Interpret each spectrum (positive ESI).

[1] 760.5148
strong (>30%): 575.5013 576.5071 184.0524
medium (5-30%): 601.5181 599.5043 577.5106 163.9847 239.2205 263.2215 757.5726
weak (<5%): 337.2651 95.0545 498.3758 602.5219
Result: Fragments are those of a phosphatidylserine. Mass fits PS 34:2, C40H74NO10P, as [M+H]+. It comes off at 7.5 min.
Assigned peaks: 601.5181: C39H69O4+; 599.5043: C39H67O4+; 575.5013: C37H67O4+; 263.2215: C14H31O4+

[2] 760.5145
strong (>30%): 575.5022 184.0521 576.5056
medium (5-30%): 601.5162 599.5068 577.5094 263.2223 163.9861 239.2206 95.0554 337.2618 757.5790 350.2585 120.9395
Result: Lipid: PS 34:2 (C40H74NO10P, [M+H]+). It comes off at 7.5 min.
Assigned peaks: 601.5162: C39H69O4+; 575.5022: C37H67O4+; 263.2223: C14H31O4+

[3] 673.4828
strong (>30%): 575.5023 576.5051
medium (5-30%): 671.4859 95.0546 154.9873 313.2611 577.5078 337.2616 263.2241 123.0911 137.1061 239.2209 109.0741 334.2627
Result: Ion C37H70O8P+, likely [M+H]+ of C37H69O8P; structure open. (p = 0.95). It comes off at 6.9 min.
Assigned peaks: 575.5023: C37H67O4+

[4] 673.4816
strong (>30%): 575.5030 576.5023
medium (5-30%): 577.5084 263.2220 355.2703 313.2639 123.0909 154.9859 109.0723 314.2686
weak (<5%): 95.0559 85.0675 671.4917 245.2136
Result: Ion C37H70O8P+, likely [M+H]+ of C37H69O8P; structure open. Likely class: Glycerophospholipids. (p = 0.94). It comes off at 7.6 min.
Assigned peaks: 575.5030: C37H67O4+; 263.2220: C14H31O4+

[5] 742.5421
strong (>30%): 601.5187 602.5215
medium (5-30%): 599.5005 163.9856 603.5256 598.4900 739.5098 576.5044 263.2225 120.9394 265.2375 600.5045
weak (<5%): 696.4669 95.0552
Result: Lipid: PE 36:3 (C41H76NO8P, [M+H]+). Only the total of carbons and double bonds is known. It comes off at 6.7 min.
Assigned peaks: 601.5187: C39H69O4+; 599.5005: C39H67O4+; 263.2225: C14H31O4+

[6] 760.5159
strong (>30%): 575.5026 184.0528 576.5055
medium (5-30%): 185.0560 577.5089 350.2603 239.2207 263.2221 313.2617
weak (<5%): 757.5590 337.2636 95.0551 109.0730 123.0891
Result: [M+H]+ of PS 34:2, C40H74NO10P (rule-based lipid annotation). Sum composition; the individual chains are not resolved. It comes off at 6.9 min.
Assigned peaks: 575.5026: C37H67O4+; 263.2221: C14H31O4+

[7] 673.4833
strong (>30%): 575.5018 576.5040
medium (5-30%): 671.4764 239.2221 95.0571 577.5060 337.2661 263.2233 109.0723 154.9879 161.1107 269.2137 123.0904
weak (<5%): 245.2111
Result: Ion C37H70O8P+, likely [M+H]+ of C37H69O8P; structure open. (p = 0.94). It comes off at 6.9 min.
Assigned peaks: 575.5018: C37H67O4+; 245.2111: C14H29O3+

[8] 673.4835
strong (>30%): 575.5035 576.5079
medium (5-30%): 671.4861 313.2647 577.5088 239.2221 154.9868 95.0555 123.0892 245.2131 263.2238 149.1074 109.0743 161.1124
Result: Ion C37H70O8P+, likely [M+H]+ of C37H69O8P; structure open. Likely class: Glycerophospholipids. (p = 0.96). It comes off at 6.9 min.
Assigned peaks: 575.5035: C37H67O4+

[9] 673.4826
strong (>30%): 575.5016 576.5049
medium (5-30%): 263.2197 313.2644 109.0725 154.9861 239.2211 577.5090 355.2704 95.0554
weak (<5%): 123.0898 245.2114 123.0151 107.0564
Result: Ion C37H70O8P+, likely [M+H]+ of C37H69O8P; structure open. Likely class: Glycerophospholipids. (p = 0.94). It comes off at 7.6 min.
Assigned peaks: 575.5016: C37H67O4+; 245.2114: C14H29O3+

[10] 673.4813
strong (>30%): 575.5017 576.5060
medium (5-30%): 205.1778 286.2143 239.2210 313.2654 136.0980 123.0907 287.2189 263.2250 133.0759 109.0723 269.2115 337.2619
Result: Ion C37H70O8P+, likely [M+H]+ of C37H69O8P; structure open. Likely class: Glycerophospholipids. (p = 0.91). It comes off at 7.5 min.
Assigned peaks: 575.5017: C37H67O4+; 269.2115: C16H29O3+

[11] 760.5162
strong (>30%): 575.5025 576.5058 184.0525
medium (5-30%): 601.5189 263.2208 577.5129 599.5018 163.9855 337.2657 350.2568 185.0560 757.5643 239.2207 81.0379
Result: Lipid: PS 34:2 (C40H74NO10P, [M+H]+). It comes off at 7.5 min.
Assigned peaks: 601.5189: C39H69O4+; 599.5018: C39H67O4+; 575.5025: C37H67O4+; 263.2208: C14H31O4+

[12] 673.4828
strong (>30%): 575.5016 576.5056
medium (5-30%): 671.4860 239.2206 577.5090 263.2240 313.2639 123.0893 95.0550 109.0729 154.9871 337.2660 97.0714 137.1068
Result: Ion C37H70O8P+, likely [M+H]+ of C37H69O8P; structure open. (p = 0.95). It comes off at 6.9 min.
Assigned peaks: 575.5016: C37H67O4+

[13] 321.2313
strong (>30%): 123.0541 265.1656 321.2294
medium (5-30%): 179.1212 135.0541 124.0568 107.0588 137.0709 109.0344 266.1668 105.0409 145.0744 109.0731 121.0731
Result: Unassigned. It comes off at 7.4 min.

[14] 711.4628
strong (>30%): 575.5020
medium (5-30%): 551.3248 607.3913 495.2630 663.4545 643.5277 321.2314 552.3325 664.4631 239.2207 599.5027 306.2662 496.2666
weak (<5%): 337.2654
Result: Unassigned. It comes off at 7.5 min.

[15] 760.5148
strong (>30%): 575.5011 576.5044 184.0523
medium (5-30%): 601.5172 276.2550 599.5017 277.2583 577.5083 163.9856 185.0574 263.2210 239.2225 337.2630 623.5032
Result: Level 3: PS 34:2 | C40H74NO10P | [M+H]+. Only the total of carbons and double bonds is known. It comes off at 7.5 min.
Assigned peaks: 623.5032: C34H72O7P+; 601.5172: C39H69O4+; 599.5017: C39H67O4+; 575.5011: C37H67O4+; 263.2210: C14H31O4+

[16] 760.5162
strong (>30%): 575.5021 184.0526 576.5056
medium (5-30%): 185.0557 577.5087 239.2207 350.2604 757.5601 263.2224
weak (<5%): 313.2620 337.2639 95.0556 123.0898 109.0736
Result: Fragments are those of a phosphatidylserine. Mass fits PS 34:2, C40H74NO10P, as [M+H]+. Sum composition; the individual chains are not resolved. It comes off at 6.8 min.
Assigned peaks: 575.5021: C37H67O4+; 263.2224: C14H31O4+

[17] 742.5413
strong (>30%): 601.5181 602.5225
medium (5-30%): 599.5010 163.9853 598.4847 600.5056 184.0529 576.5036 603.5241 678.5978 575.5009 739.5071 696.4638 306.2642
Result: Lipid: PE 36:3 (C41H76NO8P, [M+H]+). It comes off at 7.4 min.
Assigned peaks: 601.5181: C39H69O4+; 599.5010: C39H67O4+; 598.4847: C38H64NO4+; 575.5009: C37H67O4+; 306.2642: C16H36NO4+

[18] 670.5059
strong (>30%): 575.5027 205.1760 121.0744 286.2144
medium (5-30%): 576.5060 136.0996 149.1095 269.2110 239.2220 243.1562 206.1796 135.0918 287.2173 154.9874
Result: No annotation. It comes off at 7.5 min.

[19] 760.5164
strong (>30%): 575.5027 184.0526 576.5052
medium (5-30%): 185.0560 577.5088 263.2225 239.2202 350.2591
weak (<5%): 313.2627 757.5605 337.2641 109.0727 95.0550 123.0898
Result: [M+H]+ of PS 34:2, C40H74NO10P (rule-based lipid annotation). It comes off at 6.9 min.
Assigned peaks: 575.5027: C37H67O4+; 263.2225: C14H31O4+

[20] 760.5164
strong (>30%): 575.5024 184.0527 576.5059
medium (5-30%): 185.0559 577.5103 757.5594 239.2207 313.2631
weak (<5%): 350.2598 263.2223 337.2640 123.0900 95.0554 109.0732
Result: Lipid: PS 34:2 (C40H74NO10P, [M+H]+). Sum composition; the individual chains are not resolved. It comes off at 6.9 min.
Assigned peaks: 575.5024: C37H67O4+; 263.2223: C14H31O4+

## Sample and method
Organism or sample type: Atheniella aurantiidisca
Mass spectrometer: impact HD
Study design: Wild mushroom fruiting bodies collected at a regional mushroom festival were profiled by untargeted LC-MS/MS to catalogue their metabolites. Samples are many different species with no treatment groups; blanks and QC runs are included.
Extract: methanol
Material: mushroom fruiting body tissue
Setting: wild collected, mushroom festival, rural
Project: Mount Pisgah Mushrooms 2019 Samples
